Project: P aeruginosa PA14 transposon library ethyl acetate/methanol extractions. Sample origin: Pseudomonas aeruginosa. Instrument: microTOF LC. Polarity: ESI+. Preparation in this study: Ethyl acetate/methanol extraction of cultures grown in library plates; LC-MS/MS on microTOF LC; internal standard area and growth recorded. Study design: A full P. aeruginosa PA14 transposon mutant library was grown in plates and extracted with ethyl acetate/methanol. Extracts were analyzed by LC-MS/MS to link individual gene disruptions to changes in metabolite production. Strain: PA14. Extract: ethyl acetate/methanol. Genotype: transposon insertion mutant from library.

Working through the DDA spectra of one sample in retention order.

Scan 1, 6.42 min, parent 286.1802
(286.180, 100) [precursor]|(186.056, 70) [C11H8NO2+ loss of C7H16]|(175.062, 59)|(146.061, 27) [C9H8NO+ loss of C9H16O]|(188.071, 20) [C11H10NO2+ loss of C7H14]|(187.058, 19)|(202.089, 13)|(147.068, 12)|(200.074, 11)|(159.072, 8)|(189.077, 7)|(184.070, 5)|(174.050, 4)|(132.048, 4)|(144.042, 4)|(148.071, 4)|(284.167, 4)|(183.068, 4)
Annotation?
C18H24NO2+; most likely C18H23NO2 as [M+H]+. No structure assigned. Class: Quinolines and derivatives. (p = 0.93).
Candidates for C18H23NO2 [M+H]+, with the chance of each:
  1-hydroxy-2-(non-1-en-1-yl)quinolin-4-one, CCCCCCCC=Cc1cc(=O)c2ccccc2n1O 30%
  CCCCCCCC=Cc1[nH]c2ccccc2c(=O)c1O (in silico) 12%
  none of these 58%

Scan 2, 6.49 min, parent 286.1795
(286.180, 100) [precursor]|(186.056, 98) [C11H8NO2+ loss of C7H16]|(175.065, 55)|(188.072, 32) [C11H10NO2+ loss of C7H14]|(146.060, 26) [C9H8NO+ loss of C9H16O]|(147.068, 18)|(187.056, 14)|(201.082, 13)|(189.080, 10)|(174.054, 9) [C10H8NO2+ loss of C8H16]|(162.053, 8)|(202.091, 7)|(176.067, 6)|(215.095, 4)|(133.046, 4)|(219.077, 4)|(270.233, 4)|(120.078, 4)
Identity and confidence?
C18H24NO2+; most likely C18H23NO2 as [M+H]+. No structure assigned. Class: Quinolines and derivatives. (p = 0.94).
Candidates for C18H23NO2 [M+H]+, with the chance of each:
  1-hydroxy-2-(non-1-en-1-yl)quinolin-4-one, CCCCCCCC=Cc1cc(=O)c2ccccc2n1O 30%
  CCCCCCCC=Cc1[nH]c2ccccc2c(=O)c1O (in silico) 12%
  none of these 58%

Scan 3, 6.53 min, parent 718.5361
(577.522, 100) [C37H69O4+ loss of C2H8NO4P]|(578.528, 25)|(579.527, 15)|(265.259, 13)|(575.506, 12) [C37H67O4+ loss of C2H10NO4P]|(239.237, 10) [C16H31O+]|(339.292, 9)|(109.103, 9)|(282.279, 7) [C18H36NO+]|(308.286, 6)|(363.132, 6)|(83.089, 6)|(247.252, 6)|(715.935, 6)|(294.127, 5)|(111.123, 5)|(238.235, 5)|(110.104, 5)
What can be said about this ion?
Ion formula C39H77NO8P+; adduct and structure open. Class: Glycerophospholipids. (p = 0.99)

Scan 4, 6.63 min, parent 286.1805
(286.181, 100) [precursor]|(186.057, 68) [C11H8NO2+ loss of C7H16]|(175.062, 42)|(188.074, 14)|(202.087, 11) [C12H12NO2+ loss of C6H12]|(146.058, 10)|(187.057, 9)|(200.073, 8) [C12H10NO2+ loss of C6H14]|(189.076, 7)|(184.083, 6)|(198.100, 5)|(176.064, 5)|(165.069, 4)|(147.068, 4)|(132.084, 3)|(270.222, 3)|(162.052, 3)|(203.086, 3)
Which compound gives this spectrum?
C18H24NO2+; most likely C18H23NO2 as [M+H]+. No structure assigned. Class: Quinolines and derivatives. (p = 0.94).
Candidates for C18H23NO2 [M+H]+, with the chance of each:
  1-hydroxy-2-(non-1-en-1-yl)quinolin-4-one, CCCCCCCC=Cc1cc(=O)c2ccccc2n1O 30%
  CCCCCCCC=Cc1[nH]c2ccccc2c(=O)c1O (in silico) 12%
  none of these 58%

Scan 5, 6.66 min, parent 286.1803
(286.180, 100) [precursor]|(186.056, 73) [C11H8NO2+ loss of C7H16]|(175.064, 45)|(188.071, 21) [C11H10NO2+ loss of C7H14]|(146.063, 12)|(147.072, 7)|(159.071, 6)|(162.053, 6)|(187.058, 5)|(174.052, 5)|(202.080, 5)|(215.092, 3)|(130.063, 3)|(105.034, 3) [C7H5O+ loss of C11H19NO]|(284.199, 3)|(203.087, 3)|(144.042, 3)|(134.062, 3)
Annotation?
C18H24NO2+; most likely C18H23NO2 as [M+H]+. No structure assigned. Class: Quinolines and derivatives. (p = 0.92).
Candidates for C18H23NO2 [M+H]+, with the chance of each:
  1-hydroxy-2-(non-1-en-1-yl)quinolin-4-one, CCCCCCCC=Cc1cc(=O)c2ccccc2n1O 30%
  CCCCCCCC=Cc1[nH]c2ccccc2c(=O)c1O (in silico) 12%
  none of these 58%

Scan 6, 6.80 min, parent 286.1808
(186.055, 100) [C11H8NO2+ loss of C7H16]|(286.181, 91)|(175.062, 71)|(188.070, 21) [C11H10NO2+ loss of C7H14]|(146.060, 20) [C9H8NO+ loss of C9H16O]|(202.086, 10) [C12H12NO2+ loss of C6H12]|(189.080, 9)|(187.056, 8)|(176.063, 7)|(159.066, 6)|(184.071, 5)|(147.068, 4)|(200.079, 4)|(174.061, 4)|(190.067, 4)|(162.060, 4)|(130.066, 3)|(284.292, 3)
What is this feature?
C18H24NO2+; most likely C18H23NO2 as [M+H]+. No structure assigned. Class: Quinolines and derivatives. (p = 0.94).
Candidates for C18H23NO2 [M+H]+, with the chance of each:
  1-hydroxy-2-(non-1-en-1-yl)quinolin-4-one, CCCCCCCC=Cc1cc(=O)c2ccccc2n1O 30%
  CCCCCCCC=Cc1[nH]c2ccccc2c(=O)c1O (in silico) 12%
  none of these 58%

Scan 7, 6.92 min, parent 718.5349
(577.509, 100)|(578.526, 29) [C33H73NO4P+ loss of C6H4O4]|(260.174, 26)|(282.278, 20) [C18H36NO+]|(239.236, 18) [C16H31O+]|(265.250, 18) [C18H33O+]|(266.255, 14)|(107.088, 11)|(237.212, 10)|(81.074, 10)|(234.081, 10)|(308.285, 9)|(314.212, 9)|(361.093, 8)|(382.139, 8)|(575.504, 7) [C37H67O4+ loss of C2H10NO4P]|(576.501, 5) [C36H66NO4+ loss of C3H11O4P]
Best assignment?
C39H77NO8P+; most likely C39H76NO8P as [M+H]+. No structure assigned. Class: Glycerophospholipids. (p = 0.98)

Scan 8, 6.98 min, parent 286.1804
(286.180, 100) [precursor]|(186.055, 69) [C11H8NO2+ loss of C7H16]|(175.064, 31)|(188.071, 17) [C11H10NO2+ loss of C7H14]|(146.059, 12) [C9H8NO+ loss of C9H16O]|(174.055, 7) [C10H8NO2+ loss of C8H16]|(200.072, 7) [C12H10NO2+ loss of C6H14]|(147.070, 6)|(202.084, 6) [C12H12NO2+ loss of C6H12]|(201.076, 3)|(199.100, 3)|(268.172, 2)|(189.081, 2)|(159.064, 2)|(187.061, 2)|(184.067, 2)|(215.079, 2)|(139.941, 2)
Annotation?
C18H24NO2+; most likely C18H23NO2 as [M+H]+. No structure assigned. Class: Quinolines and derivatives. (p = 0.94).
Candidates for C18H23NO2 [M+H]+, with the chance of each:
  1-hydroxy-2-(non-1-en-1-yl)quinolin-4-one, CCCCCCCC=Cc1cc(=O)c2ccccc2n1O 30%
  CCCCCCCC=Cc1[nH]c2ccccc2c(=O)c1O (in silico) 12%
  none of these 58%

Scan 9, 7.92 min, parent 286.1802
(286.183, 100) [precursor]|(186.056, 41) [C11H8NO2+ loss of C7H16]|(175.063, 31)|(188.071, 19) [C11H10NO2+ loss of C7H14]|(176.068, 9)|(270.188, 7)|(189.081, 6)|(146.064, 6)|(162.072, 6)|(249.301, 6)|(159.057, 5)|(214.078, 4)|(244.092, 4)|(172.070, 4)|(177.047, 3)|(185.083, 3)|(182.103, 3)|(190.085, 3)
What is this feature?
C18H24NO2+; most likely C18H23NO2 as [M+H]+. No structure assigned. Class: Quinolines and derivatives. (p = 0.92).
Candidates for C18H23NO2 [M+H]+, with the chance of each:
  1-hydroxy-2-(non-1-en-1-yl)quinolin-4-one, CCCCCCCC=Cc1cc(=O)c2ccccc2n1O 25%
  CCCCCCCC=Cc1[nH]c2ccccc2c(=O)c1O (in silico) 11%
  none of these 64%

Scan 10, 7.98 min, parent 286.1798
(286.179, 100) [precursor]|(186.053, 46) [C11H8NO2+ loss of C7H16]|(175.062, 27)|(146.061, 11) [C9H8NO+ loss of C9H16O]|(188.073, 10)|(176.066, 8)|(202.083, 8)|(187.058, 7)|(147.069, 6)|(158.061, 5) [C10H8NO+ loss of C8H16O]|(105.047, 4)|(284.333, 4)|(284.166, 4)|(180.087, 3)|(242.146, 3)|(187.947, 3)|(197.073, 3)|(201.075, 3)
What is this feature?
C18H24NO2+; most likely C18H23NO2 as [M+H]+. No structure assigned. Class: Quinolines and derivatives. (p = 0.94).
Candidates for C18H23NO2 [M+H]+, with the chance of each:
  1-hydroxy-2-(non-1-en-1-yl)quinolin-4-one, CCCCCCCC=Cc1cc(=O)c2ccccc2n1O 30%
  CCCCCCCC=Cc1[nH]c2ccccc2c(=O)c1O (in silico) 12%
  none of these 58%

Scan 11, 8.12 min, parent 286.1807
(286.183, 100) [precursor]|(175.063, 54)|(186.057, 51)|(188.072, 31) [C11H10NO2+ loss of C7H14]|(146.061, 21) [C9H8NO+ loss of C9H16O]|(176.076, 18)|(189.077, 14)|(201.074, 11)|(202.090, 10)|(200.070, 9) [C12H10NO2+ loss of C6H14]|(187.058, 8)|(116.055, 7)|(184.079, 7)|(147.065, 5)|(240.128, 5)|(215.096, 4)|(284.297, 4)|(198.096, 4)
Identity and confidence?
C18H24NO2+; most likely C18H23NO2 as [M+H]+. No structure assigned. Class: Quinolines and derivatives. (p = 0.93).
Candidates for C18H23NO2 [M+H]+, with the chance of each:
  1-hydroxy-2-(non-1-en-1-yl)quinolin-4-one, CCCCCCCC=Cc1cc(=O)c2ccccc2n1O 30%
  CCCCCCCC=Cc1[nH]c2ccccc2c(=O)c1O (in silico) 12%
  none of these 58%

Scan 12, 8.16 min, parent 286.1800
(286.181, 100) [precursor]|(175.063, 44)|(186.057, 41) [C11H8NO2+ loss of C7H16]|(146.065, 11)|(200.073, 10)|(187.057, 9)|(188.076, 9)|(189.084, 7)|(176.068, 6)|(172.078, 5)|(159.064, 5)|(214.105, 5)|(158.061, 4) [C10H8NO+ loss of C8H16O]|(162.053, 4)|(147.072, 4)|(212.058, 3)|(130.070, 3)|(202.098, 3)
Identity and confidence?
C18H24NO2+; most likely C18H23NO2 as [M+H]+. No structure assigned. Class: Quinolines and derivatives. (p = 0.92).
Candidates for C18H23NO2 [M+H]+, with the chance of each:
  1-hydroxy-2-(non-1-en-1-yl)quinolin-4-one, CCCCCCCC=Cc1cc(=O)c2ccccc2n1O 30%
  CCCCCCCC=Cc1[nH]c2ccccc2c(=O)c1O (in silico) 12%
  none of these 58%

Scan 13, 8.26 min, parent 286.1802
(286.182, 100) [precursor]|(186.055, 46) [C11H8NO2+ loss of C7H16]|(175.061, 32)|(146.060, 16) [C9H8NO+ loss of C9H16O]|(188.072, 14) [C11H10NO2+ loss of C7H14]|(201.078, 13)|(147.068, 10)|(176.071, 10) [C10H10NO2+ loss of C8H14]|(187.058, 10)|(174.054, 8) [C10H8NO2+ loss of C8H16]|(202.089, 6)|(200.076, 6)|(214.088, 6) [C13H12NO2+ loss of C5H12]|(133.052, 5)|(158.062, 5)|(216.104, 4) [C13H14NO2+ loss of C5H10]|(172.077, 4) [C11H10NO+ loss of C7H14O]|(159.071, 4)
Identity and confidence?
C18H24NO2+; most likely C18H23NO2 as [M+H]+. No structure assigned. Class: Quinolines and derivatives. (p = 0.94).
Candidates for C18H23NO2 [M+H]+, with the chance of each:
  1-hydroxy-2-(non-1-en-1-yl)quinolin-4-one, CCCCCCCC=Cc1cc(=O)c2ccccc2n1O 30%
  CCCCCCCC=Cc1[nH]c2ccccc2c(=O)c1O (in silico) 12%
  none of these 58%

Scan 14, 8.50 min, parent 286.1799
(286.181, 100) [precursor]|(186.055, 77) [C11H8NO2+ loss of C7H16]|(175.062, 29)|(188.071, 21) [C11H10NO2+ loss of C7H14]|(202.091, 14)|(147.067, 11)|(187.060, 9)|(176.071, 8) [C10H10NO2+ loss of C8H14]|(146.062, 8)|(198.086, 7)|(159.067, 7)|(268.171, 6) [C18H22NO+ loss of H2O]|(201.077, 5)|(154.064, 5) [C11H8N+ loss of C7H16O2]|(216.115, 4)|(177.064, 4)|(210.891, 4)|(284.332, 4)
What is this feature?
C18H24NO2+; most likely C18H23NO2 as [M+H]+. No structure assigned. Class: Quinolines and derivatives. (p = 0.92).
Candidates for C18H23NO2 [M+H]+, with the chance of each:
  1-hydroxy-2-(non-1-en-1-yl)quinolin-4-one, CCCCCCCC=Cc1cc(=O)c2ccccc2n1O 30%
  CCCCCCCC=Cc1[nH]c2ccccc2c(=O)c1O (in silico) 12%
  none of these 58%
